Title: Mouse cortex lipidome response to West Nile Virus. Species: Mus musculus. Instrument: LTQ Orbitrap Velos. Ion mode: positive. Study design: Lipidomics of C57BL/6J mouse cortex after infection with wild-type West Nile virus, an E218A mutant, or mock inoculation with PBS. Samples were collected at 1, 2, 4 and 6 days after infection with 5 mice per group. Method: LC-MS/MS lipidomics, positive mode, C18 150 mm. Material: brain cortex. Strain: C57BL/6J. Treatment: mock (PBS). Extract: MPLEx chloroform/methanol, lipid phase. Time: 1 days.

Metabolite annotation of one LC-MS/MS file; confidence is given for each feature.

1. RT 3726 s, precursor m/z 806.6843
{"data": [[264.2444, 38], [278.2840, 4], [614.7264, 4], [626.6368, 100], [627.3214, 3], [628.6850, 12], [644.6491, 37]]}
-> Unassigned.

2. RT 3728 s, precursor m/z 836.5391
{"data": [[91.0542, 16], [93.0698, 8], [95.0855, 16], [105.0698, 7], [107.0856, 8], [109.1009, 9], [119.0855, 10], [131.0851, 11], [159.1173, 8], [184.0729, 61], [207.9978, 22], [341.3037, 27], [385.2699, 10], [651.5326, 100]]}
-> [M+H]+ of PS 40:6, C46H78NO10P (rule-based lipid annotation). Sum composition; the individual chains are not resolved.
Annotated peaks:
91.0542 C7H7+
93.0698 C7H9+
95.0855 C7H11+
105.0698 C8H9+
107.0856 C8H11+
109.1009 C8H13+
119.0855 C9H11+
131.0851 C10H11+
159.1173 C12H15+
341.3037 C21H41O3+
385.2699 C18H42O6P+

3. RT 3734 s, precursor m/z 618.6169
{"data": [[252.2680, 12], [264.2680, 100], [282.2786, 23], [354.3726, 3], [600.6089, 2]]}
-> ceramide; Cer 18:1;O2/23:0; C41H81NO3; [M+H-H2O]+.
Annotated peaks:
252.2680 C17H34N+
264.2680 C18H34N+
282.2786 C18H36NO+

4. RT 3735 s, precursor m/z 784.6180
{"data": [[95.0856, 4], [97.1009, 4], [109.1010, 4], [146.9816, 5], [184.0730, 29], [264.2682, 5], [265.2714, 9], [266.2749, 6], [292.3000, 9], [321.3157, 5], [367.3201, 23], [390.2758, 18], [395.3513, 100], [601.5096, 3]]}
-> Likely formula C45H86NO7P ([M+H]+, ion C45H87NO7P+). Class: Glycerophospholipids. Confidence 0.97.
Annotated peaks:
95.0856 C7H11+
109.1010 C8H13+
184.0730 C5H15NO4P+
264.2682 C18H34N+
292.3000 C20H38N+
321.3157 C22H41O+
367.3201 C23H43O3+
390.2758 C20H41NO4P+
395.3513 C25H47O3+

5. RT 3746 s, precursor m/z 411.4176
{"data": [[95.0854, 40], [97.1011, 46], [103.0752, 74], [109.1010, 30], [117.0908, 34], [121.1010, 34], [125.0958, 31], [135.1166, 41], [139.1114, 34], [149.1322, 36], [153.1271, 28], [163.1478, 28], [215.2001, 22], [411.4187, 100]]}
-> Likely formula C27H54O2 ([M+H]+, ion C27H55O2+). Class: Fatty Acyls. Confidence 0.91.
Structure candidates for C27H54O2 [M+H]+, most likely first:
Methyl hexacosanoate, CCCCCCCCCCCCCCCCCCCCCCCCCC(=O)OC (33%)
3-methylbutyl docosanoate, CCCCCCCCCCCCCCCCCCCCCC(=O)OCCC(C)C (3%)
none of these (64%)
Annotated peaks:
95.0854 C7H11+
97.1011 C7H13+
103.0752 C5H11O2+
109.1010 C8H13+
117.0908 C6H13O2+
121.1010 C9H13+
125.0958 C8H13O+
135.1166 C10H15+
139.1114 C9H15O+
149.1322 C11H17+
153.1271 C10H17O+
163.1478 C12H19+
215.2001 C13H27O2+ loss of C14H28
411.4187 precursor

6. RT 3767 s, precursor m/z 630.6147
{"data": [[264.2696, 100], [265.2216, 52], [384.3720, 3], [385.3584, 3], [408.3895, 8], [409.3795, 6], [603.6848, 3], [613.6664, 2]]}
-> Cer 18:1;O2/24:1, C42H81NO3, [M+H-H2O]+; ceramide by its class-specific fragments.
Annotated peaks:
264.2696 C18H34N+

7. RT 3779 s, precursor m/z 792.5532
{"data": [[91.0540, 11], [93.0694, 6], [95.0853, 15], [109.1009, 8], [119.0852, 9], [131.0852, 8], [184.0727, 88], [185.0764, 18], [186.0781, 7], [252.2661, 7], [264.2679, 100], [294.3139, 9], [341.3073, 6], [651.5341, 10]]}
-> The ion is C45H79NO8P+. Class: Glycerophospholipids. Confidence 1.00.
Annotated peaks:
91.0540 C7H7+
93.0694 C7H9+
95.0853 C7H11+
109.1009 C8H13+
119.0852 C9H11+
131.0852 C10H11+
184.0727 C5H15NO4P+
264.2679 C18H34N+
294.3139 C20H40N+
651.5341 C43H71O4+ loss of C2H8NO4P

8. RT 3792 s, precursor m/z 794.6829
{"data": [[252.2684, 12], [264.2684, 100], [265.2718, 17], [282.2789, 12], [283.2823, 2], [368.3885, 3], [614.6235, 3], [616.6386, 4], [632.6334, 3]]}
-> Likely formula C48H93NO8 ([M+H-H2O]+, ion C48H92NO7+). Class: Sphingolipids. Confidence 0.99.
Annotated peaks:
252.2684 C17H34N+
264.2684 C18H34N+
282.2789 C18H36NO+
